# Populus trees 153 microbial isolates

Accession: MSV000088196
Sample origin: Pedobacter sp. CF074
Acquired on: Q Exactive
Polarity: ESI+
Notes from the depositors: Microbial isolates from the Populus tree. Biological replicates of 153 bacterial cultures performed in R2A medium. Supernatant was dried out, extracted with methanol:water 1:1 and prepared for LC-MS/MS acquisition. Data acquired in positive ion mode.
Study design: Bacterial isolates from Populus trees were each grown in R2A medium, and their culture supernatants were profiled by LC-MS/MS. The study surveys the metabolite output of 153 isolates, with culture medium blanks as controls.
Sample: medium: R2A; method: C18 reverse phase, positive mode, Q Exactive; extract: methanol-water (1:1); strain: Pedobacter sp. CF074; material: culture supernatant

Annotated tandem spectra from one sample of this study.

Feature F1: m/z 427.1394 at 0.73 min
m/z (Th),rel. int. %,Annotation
118.0321,5,C4H8NOS+
134.0271,8,C4H8NO2S+
136.0619,100,C5H6N5+
144.0656,58,C6H10NO3+
160.0428,7,C6H10NO2S+
169.0319,7,C8H9O2S+
176.0377,6,C6H10NO3S+
186.0584,10,C8H12NO2S+
232.0640,7,C9H14NO4S+
256.0639,4,C11H14NO4S+
Annotation: Likely formula C16H22N6O6S ([M+H]+, ion C16H23N6O6S+). Confidence 0.94.
Ranked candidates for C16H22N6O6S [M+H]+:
  CC(=O)NC(CCSCC1OC(n2cnc3c(N)ncnc32)C(O)C1O)C(=O)O (in silico) 21%
  none of these 79%

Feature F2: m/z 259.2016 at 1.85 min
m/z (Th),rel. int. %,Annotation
101.1074,6,C5H13N2+
102.0914,15,C5H12NO+
114.0914,3,C6H12NO+
119.1179,11,C5H15N2O+
122.0270,1,
123.0804,6,C8H11O+
129.1023,1,C6H13N2O+
145.0973,1,C6H13N2O2+
154.9416,1,
156.0117,1,
172.0428,1,
172.9523,3,
184.0063,1,
195.9587,1,
195.9683,2,
202.0168,12,
214.0533,1,
218.0483,2,
219.1130,1,
224.1646,3,C13H22NO2+ (H2O + NH3 lost)
241.1911,12,C13H25N2O2+ (H2O lost)
242.1751,4,C13H24NO3+ (NH3 lost)
259.2017,100,C13H27N2O3+ (precursor)
Annotation: Ion formula C13H27N2O3+; adduct and structure open. Confidence 0.97.

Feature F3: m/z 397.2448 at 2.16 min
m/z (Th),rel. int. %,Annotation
167.1544,35,C10H19N2+
195.1493,32,C11H19N2O+
197.1647,5,C11H21N2O+
223.1443,100,C12H19N2O2+
224.1480,7,
225.1598,7,C12H21N2O2+
300.1921,4,C14H26N3O4+ (C5H7NO lost)
322.2126,10,C17H28N3O3+ (C2H5NO2 lost)
333.2285,4,C18H29N4O2+ (CH2O2 + H2O lost)
361.2235,5,C19H29N4O3+ (2 H2O lost)
379.2341,12,C19H31N4O4+ (H2O lost)
397.2452,8,C19H33N4O5+ (precursor)
Annotation: Likely formula C19H32N4O5 ([M+H]+, ion C19H33N4O5+). Confidence 0.86.

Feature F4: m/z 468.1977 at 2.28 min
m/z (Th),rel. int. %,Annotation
126.0913,5,C7H12NO+
129.1023,26,C6H13N2O+
136.0757,5,C8H10NO+
147.1131,8,C6H15N2O2+
168.1019,9,C9H14NO2+
194.0811,5,C10H12NO3+
233.1264,10,
239.1030,6,C11H15N2O4+
240.0867,5,C11H14NO5+
248.1757,5,C14H22N3O+
257.1134,77,C11H17N2O5+
258.0975,100,C11H16NO6+
259.1007,8,
276.1027,8,
277.1551,11,C15H21N2O3+
294.1815,60,C15H24N3O3+
295.1847,5,
321.1293,5,C12H21N2O8+
371.1759,6,
378.2024,10,C19H28N3O5+ (C2H2O4 lost)
404.1818,15,C20H26N3O6+ (CH2O2 + H2O lost)
422.1925,24,C20H28N3O7+ (CH2O2 lost)
423.1937,4,
450.1877,26,C21H28N3O8+ (H2O lost)
451.1910,4,
468.1983,46,C21H30N3O9+ (precursor)
Annotation: Formula C21H29N3O9 ([M+H]+), rings plus double bonds: 9. No structure assigned.

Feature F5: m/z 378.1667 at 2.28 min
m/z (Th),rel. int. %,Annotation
116.0706,12,C5H10NO2+
136.0758,17,C8H10NO+
139.0866,5,C7H11N2O+
167.0817,11,C8H11N2O2+
182.0814,6,C9H12NO3+
185.0922,100,C8H13N2O3+
197.0922,10,C9H13N2O3+
201.1023,34,C12H13N2O+
213.0872,21,C9H13N2O4+
243.0879,52,
244.0917,15,
263.1393,23,C14H19N2O3+
313.1073,41,
314.1108,11,
331.1180,15,
332.1607,4,C17H22N3O4+ (CH2O2 lost)
359.1363,4,
Annotation: Likely formula C18H23N3O6 ([M+H]+, ion C18H24N3O6+). Confidence 0.99.

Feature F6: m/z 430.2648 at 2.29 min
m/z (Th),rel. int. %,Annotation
103.0390,100,C4H7O3+
116.0529,20,
130.0651,8,
131.0704,16,C6H11O3+
133.0860,69,C6H13O3+
147.0652,18,C6H11O4+
155.1180,11,
163.0965,7,C7H15O4+
175.0966,14,C8H15O4+
177.1122,22,C8H17O4+
185.1108,57,
186.1146,10,
191.0915,8,C8H15O5+
197.1284,5,
207.1229,9,C9H19O5+
213.1057,27,
214.1095,6,
229.1371,8,
235.1177,8,C10H19O6+
237.1597,6,
241.1006,70,
242.1043,18,
257.1320,8,
284.1031,19,
299.1140,19,
339.2015,6,C15H31O8+ (C3H9NO2 lost)
385.2067,25,C16H33O10+ (C2H7N lost)
385.2810,5,
Annotation: Likely formula C18H36O10 ([M+NH4]+, ion C18H40NO10+). Confidence 0.91.

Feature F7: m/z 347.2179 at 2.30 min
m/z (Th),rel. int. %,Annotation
128.1070,100,C7H14NO+
132.1019,69,C6H14NO2+
156.1021,41,C8H14NO2+
174.1125,60,C8H16NO3+
188.1279,6,C9H18NO3+
199.1075,4,C9H15N2O3+
331.1401,5,
Annotation: Ion formula C16H31N2O6+; adduct and structure open. Confidence 1.00.

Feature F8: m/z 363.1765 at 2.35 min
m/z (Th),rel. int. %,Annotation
102.0914,27,C5H12NO+
119.1180,40,C5H15N2O+
166.0865,4,C9H12NO2+
176.0708,7,C10H10NO2+
189.1599,47,C9H21N2O2+
194.0813,8,C10H12NO3+
203.1393,23,C9H19N2O3+
210.0763,4,
211.1079,8,C10H15N2O3+
221.0923,5,
229.1186,12,C10H17N2O4+
239.1027,4,
247.1292,7,C10H19N2O5+
257.1135,13,C11H17N2O5+
273.1811,9,C13H25N2O4+ (C2H2O4 lost)
275.1240,100,C11H19N2O6+ (C4H8O2 lost)
276.1277,7,
293.1346,80,C11H21N2O7+ (C4H6O lost)
294.1380,6,
299.1604,10,C14H23N2O5+ (CH2O2 + H2O lost)
317.1718,5,C14H25N2O6+ (CH2O2 lost)
345.1660,19,C15H25N2O7+ (H2O lost)
363.1768,10,C15H27N2O8+ (precursor)
Annotation: Likely formula C15H26N2O8 ([M+H]+, ion C15H27N2O8+). Confidence 1.00.

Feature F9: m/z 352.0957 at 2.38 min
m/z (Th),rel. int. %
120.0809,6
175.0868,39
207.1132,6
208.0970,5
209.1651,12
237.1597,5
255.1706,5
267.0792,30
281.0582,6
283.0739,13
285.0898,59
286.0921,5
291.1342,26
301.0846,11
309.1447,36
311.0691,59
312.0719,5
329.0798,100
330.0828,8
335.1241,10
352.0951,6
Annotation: Unassigned.

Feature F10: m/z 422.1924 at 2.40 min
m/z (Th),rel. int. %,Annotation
136.0757,20,C8H10NO+
156.1021,10,C8H14NO2+
165.0548,4,C9H9O3+
169.1337,6,C9H17N2O+
182.0812,12,C9H12NO3+
185.1286,11,C9H17N2O2+
197.1283,5,C10H17N2O2+
211.1442,100,C11H19N2O2+
212.1477,17,
213.1234,49,C10H17N2O3+
219.1130,6,C12H15N2O2+
241.1183,11,C11H17N2O4+
265.1185,16,C13H17N2O4+
309.1080,6,C14H17N2O6+
376.1868,12,C19H26N3O5+ (CH2O2 lost)
Annotation: Likely formula C20H27N3O7 ([M+H]+, ion C20H28N3O7+). Confidence 0.99.

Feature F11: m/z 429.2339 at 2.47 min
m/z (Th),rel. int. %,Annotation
103.0391,100,C4H7O3+
131.0704,15,C6H11O3+
133.0860,55,C6H13O3+
147.0653,11,C6H11O4+
175.0966,8,C8H15O4+
177.1123,10,C8H17O4+
201.1387,5,
365.0793,6,
Annotation: Best ion formula, uncertain: C18H37O11+. Confidence 0.51.

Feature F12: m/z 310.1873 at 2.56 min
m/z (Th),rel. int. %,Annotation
120.0808,5,C8H10N+
137.0710,12,C7H9N2O+
151.1231,10,C9H15N2+
165.1386,7,C10H17N2+
207.1493,85,C12H19N2O+
208.1529,5,
238.0980,3,
241.1549,14,C12H21N2O3+ (C2H3N3 lost)
249.1711,15,C13H21N4O+ (CH3NO2 lost)
251.1391,64,C13H19N2O3+ (CH5N3 lost)
252.1429,4,
266.1977,42,C13H24N5O+ (CO2 lost)
267.2012,4,
293.1613,9,C14H21N4O3+ (NH3 lost)
310.1877,100,C14H24N5O3+ (precursor)
Annotation: Likely formula C14H23N5O3 ([M+H]+, ion C14H24N5O3+). Confidence 0.79.

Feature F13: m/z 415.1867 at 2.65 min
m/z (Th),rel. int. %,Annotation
120.0808,79,C8H10N+
137.0458,12,
142.0864,10,C7H12NO2+
162.0915,90,C10H12NO+
166.0864,100,C9H12NO2+
167.0897,4,
190.0863,14,C11H12NO2+
208.0970,45,C11H14NO3+
219.0652,4,C12H11O4+
245.1287,4,C14H17N2O2+
261.0761,15,C14H13O5+
375.1134,7,
Annotation: Ion formula C22H27N2O6+; adduct and structure open. Confidence 0.98.
Ranked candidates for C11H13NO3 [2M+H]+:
  N-acetylphenylalanine, CC(=O)NC(Cc1ccccc1)C(=O)O 30%
  none of these 70%

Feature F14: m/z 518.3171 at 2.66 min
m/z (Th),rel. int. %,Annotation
103.0390,100,C4H7O3+
131.0704,16,C6H11O3+
133.0860,77,C6H13O3+
147.0652,19,C6H11O4+
163.0966,7,C7H15O4+
175.0967,10,C8H15O4+
177.1122,28,C8H17O4+
191.0913,6,C8H15O5+
207.1230,8,C9H19O5+
235.1179,9,C10H19O6+
259.1297,4,
415.2434,5,
473.2599,10,C20H41O12+ (C2H7N lost)
518.3149,4,C22H48NO12+ (precursor)
Annotation: Likely formula C22H44O12 ([M+NH4]+, ion C22H48NO12+). Confidence 0.98.
Ranked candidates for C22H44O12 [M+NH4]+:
  CCOC(=O)COCCOCCOCCOCCOCCOCCOCCOCCOCCO (in silico) 12%
  none of these 88%

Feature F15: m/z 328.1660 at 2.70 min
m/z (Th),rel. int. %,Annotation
116.0707,11,C5H10NO2+
125.0710,11,C6H9N2O+
158.0966,100,C11H12N+
159.1000,5,
168.0809,5,C12H10N+
169.1337,6,C9H17N2O+
170.0965,5,C12H12N+
171.0765,51,C7H11N2O3+
183.1494,5,
184.0759,7,C12H10NO+
185.1075,23,C12H13N2+
196.0758,10,C13H10NO+
197.1286,4,C10H17N2O2+
215.1393,30,
229.1549,19,
287.1370,6,
299.1393,5,C17H19N2O3+ (CH3N lost)
311.1392,16,C18H19N2O3+ (NH3 lost)
328.1659,10,C18H22N3O3+ (precursor)
Annotation: Likely formula C18H21N3O3 ([M+H]+, ion C18H22N3O3+). Likely class: Harmala alkaloids. Confidence 0.94.
Ranked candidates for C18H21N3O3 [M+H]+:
  CC1NC(C(=O)N2CCCC2C(=O)O)Cc2c1[nH]c1ccccc21 (in silico) 17%
  none of these 83%

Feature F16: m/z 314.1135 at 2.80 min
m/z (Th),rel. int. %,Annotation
120.0809,25,C8H10N+
156.1385,5,
199.0867,26,C12H11N2O+
227.0817,100,C13H11N2O2+ (C3H5NO2 lost)
228.0852,9,
296.1033,14,C16H14N3O3+ (H2O lost)
314.1137,31,C16H16N3O4+ (precursor)
Annotation: Likely formula C16H15N3O4 ([M+H]+, ion C16H16N3O4+). Confidence 0.83.
Ranked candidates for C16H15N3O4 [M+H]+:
  Cc1nc(C(=O)NC(CO)C(=O)O)cc2c1[nH]c1ccccc12 (in silico) 12%
  none of these 88%

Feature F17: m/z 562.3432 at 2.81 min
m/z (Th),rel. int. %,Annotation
103.0390,100,C4H7O3+
104.0425,4,
129.1022,4,
131.0704,17,C6H11O3+
133.0860,87,C6H13O3+
147.0653,20,C6H11O4+
163.0967,5,C7H15O4+
175.0967,10,C8H15O4+
177.1123,23,C8H17O4+
191.0915,8,C8H15O5+
207.1227,8,C9H19O5+
235.1176,10,C10H19O6+
518.3083,5,
562.3409,5,C24H52NO13+ (precursor)
Annotation: Likely formula C24H48O13 ([M+NH4]+, ion C24H52NO13+). Confidence 0.96.

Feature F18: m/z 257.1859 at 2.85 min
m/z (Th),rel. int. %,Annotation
116.0707,17,C5H10NO2+
126.0550,18,C6H8NO2+
127.1229,8,C7H15N2+
132.0807,10,C9H10N+
132.1020,4,C6H14NO2+
137.0963,15,C9H13O+
144.1020,28,C7H14NO2+
155.1180,82,C8H15N2O+
179.1066,5,C11H15O2+ (C2H10N2O lost)
183.1857,10,C11H23N2+ (C2H2O3 lost)
191.9715,5,
192.9735,5,
193.0572,10,
201.1235,100,C9H17N2O3+ (C4H8 lost)
211.1440,12,C11H19N2O2+ (C2H6O lost)
211.1807,6,C12H23N2O+ (CH2O2 lost)
234.9516,4,
257.1861,34,C13H25N2O3+ (precursor)
Annotation: Likely formula C13H24N2O3 ([M+H]+, ion C13H25N2O3+). Confidence 0.93.

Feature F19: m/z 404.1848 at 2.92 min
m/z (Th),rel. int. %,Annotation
104.0530,14,C4H10NS+
130.0687,40,C6H12NS+
132.1021,14,C6H14NO2+
158.0638,7,C7H12NOS+
174.0585,100,C7H12NO2S+
200.0618,5,
201.1055,26,C9H17N2OS+
202.0534,28,C8H12NO3S+
203.1392,9,C9H19N2O3+
225.0873,12,C10H13N2O4+
227.0849,7,C10H15N2O2S+
229.1009,23,C10H17N2O2S+
229.1550,14,C11H21N2O3+
245.0956,45,C10H17N2O3S+
273.0905,43,C11H17N2O4S+
273.1459,5,
Annotation: Likely formula C17H29N3O6S ([M+H]+, ion C17H30N3O6S+). Likely class: Carboxylic acids and derivatives. Confidence 0.97.

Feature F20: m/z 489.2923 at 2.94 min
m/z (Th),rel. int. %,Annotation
102.0914,20,C5H12NO+
119.1180,24,C5H15N2O+
211.1079,6,C10H15N2O3+
215.1757,100,C11H23N2O2+
216.1793,6,
229.1185,18,C10H17N2O4+
275.1237,16,C11H19N2O6+
325.1761,10,C16H25N2O5+
347.2290,7,C15H31N4O5+
371.1814,9,C17H27N2O7+
375.2250,5,
443.2865,5,C21H39N4O6+ (CH2O2 lost)
453.2715,4,C22H37N4O6+ (2 H2O lost)
471.2818,64,C22H39N4O7+ (H2O lost)
472.2847,11,
489.2925,20,C22H41N4O8+ (precursor)
Annotation: Likely formula C22H40N4O8 ([M+H]+, ion C22H41N4O8+). Confidence 0.99.

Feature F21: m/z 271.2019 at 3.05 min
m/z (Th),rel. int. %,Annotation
112.1121,14,C7H14N+
158.1177,100,C8H16NO2+
159.1210,5,
271.2017,11,C14H27N2O3+ (precursor)
Annotation: Likely formula C14H26N2O3 ([M+H]+, ion C14H27N2O3+). Confidence 0.96.
Ranked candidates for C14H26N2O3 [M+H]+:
  CC(C)CC(NC(C)C(=O)NC1CCCC1)C(=O)O 45%
  CC(C)CC(NC(C)C(=O)N1CCCCC1)C(=O)O 19%
  none of these 36%

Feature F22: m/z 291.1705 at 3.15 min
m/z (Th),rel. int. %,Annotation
116.0705,7,C5H10NO2+
120.0809,7,C8H10N+
132.0808,74,C9H10N+
166.0864,5,C9H12NO2+
178.0863,100,C10H12NO2+
179.0896,4,
189.1023,91,C11H13N2O+
190.1060,4,
217.1703,5,C14H21N2+ (C2H2O3 lost)
227.9384,17,
235.1078,84,C12H15N2O3+ (C4H8 lost)
236.1117,6,
245.1651,4,C15H21N2O+ (CH2O2 lost)
245.9492,6,
291.1706,16,C16H23N2O3+ (precursor)
Annotation: Likely formula C16H22N2O3 ([M+H]+, ion C16H23N2O3+). Confidence 0.87.
